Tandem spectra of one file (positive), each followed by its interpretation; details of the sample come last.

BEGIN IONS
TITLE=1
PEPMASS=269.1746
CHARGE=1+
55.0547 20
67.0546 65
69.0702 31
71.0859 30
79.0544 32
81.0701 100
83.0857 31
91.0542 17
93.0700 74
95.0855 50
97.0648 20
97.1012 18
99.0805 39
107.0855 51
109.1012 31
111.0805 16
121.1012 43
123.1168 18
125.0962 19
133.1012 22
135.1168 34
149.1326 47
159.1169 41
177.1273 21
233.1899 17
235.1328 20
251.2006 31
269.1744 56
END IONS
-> Ion formula C15H25O4+; adduct and structure open. (p = 1.00). RT 3.5 min.
Annotated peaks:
- 55.0547: C4H7+
- 67.0546: C5H7+
- 69.0702: C5H9+
- 71.0859: C5H11+
- 79.0544: C6H7+
- 81.0701: C6H9+
- 83.0857: C6H11+
- 91.0542: C7H7+
- 93.0700: C7H9+
- 95.0855: C7H11+
- 97.0648: C6H9O+
- 97.1012: C7H13+
- 99.0805: C6H11O+
- 107.0855: C8H11+
- 109.1012: C8H13+
- 111.0805: C7H11O+
- 121.1012: C9H13+
- 123.1168: C9H15+
- 125.0962: C8H13O+
- 133.1012: C10H13+
- 135.1168: C10H15+
- 149.1326: C11H17+
- 159.1169: C12H15+
- 177.1273: C12H17O+
- 235.1328: C14H19O3+
- 269.1744: C15H25O4+ precursor

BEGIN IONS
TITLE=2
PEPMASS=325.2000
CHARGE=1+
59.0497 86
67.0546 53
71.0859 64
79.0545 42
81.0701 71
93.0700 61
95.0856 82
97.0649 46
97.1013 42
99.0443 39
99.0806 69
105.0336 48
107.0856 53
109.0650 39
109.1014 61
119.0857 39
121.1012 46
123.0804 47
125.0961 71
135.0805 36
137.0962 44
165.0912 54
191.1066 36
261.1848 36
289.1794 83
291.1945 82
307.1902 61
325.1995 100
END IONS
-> Ion formula C18H29O5+; adduct and structure open. (p = 0.93). RT 3.5 min.
Annotated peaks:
- 59.0497: C3H7O+
- 67.0546: C5H7+
- 71.0859: C5H11+
- 79.0545: C6H7+
- 81.0701: C6H9+
- 93.0700: C7H9+
- 95.0856: C7H11+
- 97.0649: C6H9O+
- 97.1013: C7H13+
- 99.0443: C5H7O2+
- 99.0806: C6H11O+
- 105.0336: C7H5O+
- 107.0856: C8H11+
- 109.0650: C7H9O+
- 109.1014: C8H13+
- 119.0857: C9H11+
- 121.1012: C9H13+
- 123.0804: C8H11O+
- 125.0961: C8H13O+
- 135.0805: C9H11O+
- 137.0962: C9H13O+
- 165.0912: C10H13O2+
- 191.1066: C12H15O2+
- 261.1848: C17H25O2+
- 289.1794: C18H25O3+
- 307.1902: C18H27O4+
- 325.1995: C18H29O5+ precursor

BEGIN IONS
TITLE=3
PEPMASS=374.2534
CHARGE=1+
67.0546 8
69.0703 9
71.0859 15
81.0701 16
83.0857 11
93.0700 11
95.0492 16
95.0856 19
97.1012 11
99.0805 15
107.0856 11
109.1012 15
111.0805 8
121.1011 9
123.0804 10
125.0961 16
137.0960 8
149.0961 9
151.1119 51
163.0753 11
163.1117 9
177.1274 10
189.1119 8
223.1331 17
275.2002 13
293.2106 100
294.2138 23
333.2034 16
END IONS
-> Likely formula C19H32O6 ([M+NH4]+, ion C19H36NO6+). (p = 0.98). RT 3.5 min.
Annotated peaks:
- 67.0546: C5H7+
- 69.0703: C5H9+
- 71.0859: C5H11+
- 81.0701: C6H9+
- 83.0857: C6H11+
- 93.0700: C7H9+
- 95.0492: C6H7O+
- 95.0856: C7H11+
- 97.1012: C7H13+
- 99.0805: C6H11O+
- 107.0856: C8H11+
- 109.1012: C8H13+
- 111.0805: C7H11O+
- 121.1011: C9H13+
- 123.0804: C8H11O+
- 125.0961: C8H13O+
- 137.0960: C9H13O+
- 149.0961: C10H13O+
- 151.1119: C10H15O+
- 163.0753: C10H11O2+
- 163.1117: C11H15O+
- 177.1274: C12H17O+
- 189.1119: C9H17O4+
- 275.2002: C18H27O2+
- 293.2106: C18H29O3+

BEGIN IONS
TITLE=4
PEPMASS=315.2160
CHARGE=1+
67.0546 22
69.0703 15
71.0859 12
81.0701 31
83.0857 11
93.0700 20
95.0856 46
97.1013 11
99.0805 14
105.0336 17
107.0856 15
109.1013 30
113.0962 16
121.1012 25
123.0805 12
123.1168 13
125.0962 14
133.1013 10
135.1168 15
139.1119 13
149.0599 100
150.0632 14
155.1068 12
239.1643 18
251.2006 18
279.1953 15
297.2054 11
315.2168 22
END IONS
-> Likely formula C17H30O5 ([M+H]+, ion C17H31O5+). (p = 0.82). RT 3.5 min.
Annotated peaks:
- 67.0546: C5H7+
- 69.0703: C5H9+
- 71.0859: C5H11+
- 81.0701: C6H9+
- 83.0857: C6H11+
- 93.0700: C7H9+
- 95.0856: C7H11+
- 97.1013: C7H13+
- 99.0805: C6H11O+
- 105.0336: C7H5O+
- 107.0856: C8H11+
- 109.1013: C8H13+
- 113.0962: C7H13O+
- 121.1012: C9H13+
- 123.0805: C8H11O+
- 123.1168: C9H15+
- 125.0962: C8H13O+
- 133.1013: C10H13+
- 135.1168: C10H15+
- 139.1119: C9H15O+
- 149.0599: C9H9O2+
- 155.1068: C9H15O2+
- 239.1643: C14H23O3+
- 251.2006: C16H27O2+
- 279.1953: C17H27O3+
- 297.2054: C17H29O4+
- 315.2168: C17H31O5+ precursor

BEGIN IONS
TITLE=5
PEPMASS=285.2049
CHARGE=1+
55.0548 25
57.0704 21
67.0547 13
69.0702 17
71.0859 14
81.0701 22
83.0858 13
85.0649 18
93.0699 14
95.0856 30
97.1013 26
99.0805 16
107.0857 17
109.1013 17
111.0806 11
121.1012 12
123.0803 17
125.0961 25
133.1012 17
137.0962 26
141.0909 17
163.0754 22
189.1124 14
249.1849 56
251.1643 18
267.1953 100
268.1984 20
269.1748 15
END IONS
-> Likely formula C16H28O4 ([M+H]+, ion C16H29O4+). (p = 0.78). RT 3.5 min.
Annotated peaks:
- 55.0548: C4H7+
- 57.0704: C4H9+
- 67.0547: C5H7+
- 69.0702: C5H9+
- 71.0859: C5H11+
- 81.0701: C6H9+
- 83.0858: C6H11+
- 85.0649: C5H9O+
- 93.0699: C7H9+
- 95.0856: C7H11+
- 97.1013: C7H13+
- 99.0805: C6H11O+
- 107.0857: C8H11+
- 109.1013: C8H13+
- 111.0806: C7H11O+
- 121.1012: C9H13+
- 123.0803: C8H11O+
- 125.0961: C8H13O+
- 133.1012: C10H13+
- 137.0962: C9H13O+
- 141.0909: C8H13O2+
- 189.1124: C9H17O4+
- 249.1849: C16H25O2+
- 251.1643: C15H23O3+
- 267.1953: C16H27O3+
- 269.1748: C15H25O4+

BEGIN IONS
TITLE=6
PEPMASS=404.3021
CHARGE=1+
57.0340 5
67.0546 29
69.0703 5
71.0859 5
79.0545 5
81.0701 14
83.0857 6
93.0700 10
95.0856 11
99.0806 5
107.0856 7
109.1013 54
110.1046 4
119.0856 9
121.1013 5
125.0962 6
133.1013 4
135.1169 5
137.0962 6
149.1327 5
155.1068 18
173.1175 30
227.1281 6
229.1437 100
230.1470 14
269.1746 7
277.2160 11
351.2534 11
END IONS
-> Likely formula C21H38O6 ([M+NH4]+, ion C21H42NO6+). (p = 0.98). RT 3.5 min.
Annotated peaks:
- 57.0340: C3H5O+
- 67.0546: C5H7+
- 69.0703: C5H9+
- 71.0859: C5H11+
- 79.0545: C6H7+
- 81.0701: C6H9+
- 83.0857: C6H11+
- 93.0700: C7H9+
- 95.0856: C7H11+
- 99.0806: C6H11O+
- 107.0856: C8H11+
- 109.1013: C8H13+
- 119.0856: C9H11+
- 121.1013: C9H13+
- 125.0962: C8H13O+
- 133.1013: C10H13+
- 135.1169: C10H15+
- 137.0962: C9H13O+
- 149.1327: C11H17+
- 155.1068: C9H15O2+
- 173.1175: C9H17O3+
- 229.1437: C12H21O4+
- 277.2160: C18H29O2+
- 351.2534: C21H35O4+

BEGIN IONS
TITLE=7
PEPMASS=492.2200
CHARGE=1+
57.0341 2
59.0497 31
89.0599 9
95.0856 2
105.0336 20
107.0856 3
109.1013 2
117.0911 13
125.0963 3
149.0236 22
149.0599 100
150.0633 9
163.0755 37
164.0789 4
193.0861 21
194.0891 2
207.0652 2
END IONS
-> Likely formula C25H30O9 ([M+NH4]+, ion C25H34NO9+). (p = 0.97). RT 3.6 min.
Annotated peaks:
- 59.0497: C3H7O+
- 89.0599: C4H9O2+
- 105.0336: C7H5O+
- 117.0911: C6H13O2+
- 149.0236: C8H5O3+
- 149.0599: C9H9O2+
- 163.0755: C10H11O2+
- 193.0861: C11H13O3+

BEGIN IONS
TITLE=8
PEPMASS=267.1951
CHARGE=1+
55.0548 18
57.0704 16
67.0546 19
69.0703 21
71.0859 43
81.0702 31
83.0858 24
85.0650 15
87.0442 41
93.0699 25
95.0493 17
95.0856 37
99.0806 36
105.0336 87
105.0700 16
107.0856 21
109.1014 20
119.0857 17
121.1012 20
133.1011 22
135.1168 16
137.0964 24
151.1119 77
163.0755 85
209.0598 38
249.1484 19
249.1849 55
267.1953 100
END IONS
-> Ion formula C16H27O3+; adduct and structure open. (p = 1.00). RT 3.6 min.
Annotated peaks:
- 55.0548: C4H7+
- 57.0704: C4H9+
- 67.0546: C5H7+
- 69.0703: C5H9+
- 71.0859: C5H11+
- 81.0702: C6H9+
- 83.0858: C6H11+
- 85.0650: C5H9O+
- 87.0442: C4H7O2+
- 93.0699: C7H9+
- 95.0493: C6H7O+
- 95.0856: C7H11+
- 99.0806: C6H11O+
- 105.0336: C7H5O+
- 105.0700: C8H9+
- 107.0856: C8H11+
- 109.1014: C8H13+
- 119.0857: C9H11+
- 121.1012: C9H13+
- 133.1011: C10H13+
- 135.1168: C10H15+
- 137.0964: C9H13O+
- 151.1119: C10H15O+
- 249.1849: C16H25O2+
- 267.1953: C16H27O3+ precursor

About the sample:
Organism or sample type: Homo sapiens
Acquired on: Q Exactive
Study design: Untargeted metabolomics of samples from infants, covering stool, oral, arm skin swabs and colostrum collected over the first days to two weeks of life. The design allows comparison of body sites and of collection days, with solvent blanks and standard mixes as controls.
Material: arm skin swab
Time: day 2
Method: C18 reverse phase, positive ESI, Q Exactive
Extract: ethanol-water (9:1)
Tags: SEED, untargeted metabolomics, fecal
Repository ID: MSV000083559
